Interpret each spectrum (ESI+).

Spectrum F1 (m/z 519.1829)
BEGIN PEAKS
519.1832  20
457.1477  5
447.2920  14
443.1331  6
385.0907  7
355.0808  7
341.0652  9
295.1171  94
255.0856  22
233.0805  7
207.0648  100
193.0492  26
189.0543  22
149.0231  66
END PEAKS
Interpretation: Precursor ion composition C26H31O11+; no structure assigned. RT 758 s.
Assigned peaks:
  149.0231: C8H5O3+
  189.0543: C11H9O3+
  193.0492: C10H9O4+
  207.0648: C11H11O4+
  233.0805: C13H13O4+
  255.0856: C12H15O6+
  295.1171: C15H19O6+
  341.0652: C18H13O7+
  355.0808: C19H15O7+
  385.0907: C20H17O8+
  443.1331: C23H23O9+ (C3H8O2 lost)
  457.1477: C24H25O9+ (C2H6O2 lost)
  519.1832: precursor

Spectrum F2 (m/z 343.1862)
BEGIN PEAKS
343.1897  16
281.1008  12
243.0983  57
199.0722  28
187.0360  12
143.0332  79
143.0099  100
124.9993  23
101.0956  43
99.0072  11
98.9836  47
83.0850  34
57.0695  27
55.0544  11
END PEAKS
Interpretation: Ion C14H32O7P+, likely [M+H]+ of C14H31O7P; structure open. Confidence 0.93. RT 759 s.
Chance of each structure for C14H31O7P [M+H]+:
  bis(2-butoxyethyl) 2-hydroxyethyl phosphate, CCCCOCCOP(=O)(OCCO)OCCOCCCC, p=0.30
  CCCCOCCOCCOP(=O)(O)OCCOCCCC (in silico), p=0.11
  something else, p=0.59
Assigned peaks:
  55.0544: C4H7+
  57.0695: C4H9+
  83.0850: C6H11+
  98.9836: H4O4P+
  99.0072: C4H3O3+
  101.0956: C6H13O+
  124.9993: C2H6O4P+
  143.0099: C2H8O5P+
  143.0332: C6H7O4+
  187.0360: C4H12O6P+
  199.0722: C6H16O5P+
  243.0983: C8H20O6P+
  343.1897: precursor

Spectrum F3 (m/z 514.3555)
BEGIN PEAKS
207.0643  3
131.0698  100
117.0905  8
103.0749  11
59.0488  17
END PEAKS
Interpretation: Ion C24H52NO10+, likely [M+NH4]+ of C24H48O10; structure open. Confidence 0.98. RT 760 s.
Chance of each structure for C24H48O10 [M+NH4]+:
  CC(O)COC(C)COC(C)COC(C)COC(C)COC(C)COC(C)COC(C)C(=O)O (in silico), p=0.16
  CC(O)COC(C)COC(C)COC(C)C(=O)OC(C)COC(C)COC(C)COC(C)CO, p=0.08
  CC(O)COC(C)COC(C)COC(C)COC(C)COC(C)COC(C)COCCC(=O)O, p=0.04
  something else, p=0.72
Assigned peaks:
  59.0488: C3H7O+
  103.0749: C5H11O2+
  117.0905: C6H13O2+
  131.0698: C6H11O3+

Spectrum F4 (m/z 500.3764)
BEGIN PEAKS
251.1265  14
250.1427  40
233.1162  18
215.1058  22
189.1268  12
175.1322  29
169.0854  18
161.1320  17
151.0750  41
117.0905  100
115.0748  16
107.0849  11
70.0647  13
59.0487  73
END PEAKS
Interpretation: Composition C24H54NO9+; not identified further. Confidence 0.98. RT 767 s.
Assigned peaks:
  59.0487: C3H7O+
  107.0849: C8H11+
  115.0748: C6H11O2+
  117.0905: C6H13O2+
  151.0750: C9H11O2+
  161.1320: C12H17+
  169.0854: C9H13O3+
  175.1322: C9H19O3+
  189.1268: C13H17O+
  215.1058: C14H15O2+
  233.1162: C14H17O3+
  250.1427: C14H20NO3+
  251.1265: C14H19O4+

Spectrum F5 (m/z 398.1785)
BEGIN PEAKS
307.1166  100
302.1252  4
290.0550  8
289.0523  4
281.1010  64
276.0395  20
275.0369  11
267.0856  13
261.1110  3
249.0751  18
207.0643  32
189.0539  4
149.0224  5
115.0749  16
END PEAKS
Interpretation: Ion C19H28NO8+, likely [M+NH4]+ of C19H24O8; structure open. Confidence 0.96. RT 767 s.
Assigned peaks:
  115.0749: C6H11O2+
  149.0224: C8H5O3+
  189.0539: C11H9O3+
  207.0643: C11H11O4+
  249.0751: C13H13O5+
  267.0856: C13H15O6+
  281.1010: C14H17O6+
  307.1166: C16H19O6+ (C3H9NO2 lost)

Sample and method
Source given for the study: environmental samples
Mass spectrometer: LTQ Orbitrap Elite
Extract: solid phase extraction, PPL 200 mg
Material: bulk seawater dissolved organic matter
Dataset: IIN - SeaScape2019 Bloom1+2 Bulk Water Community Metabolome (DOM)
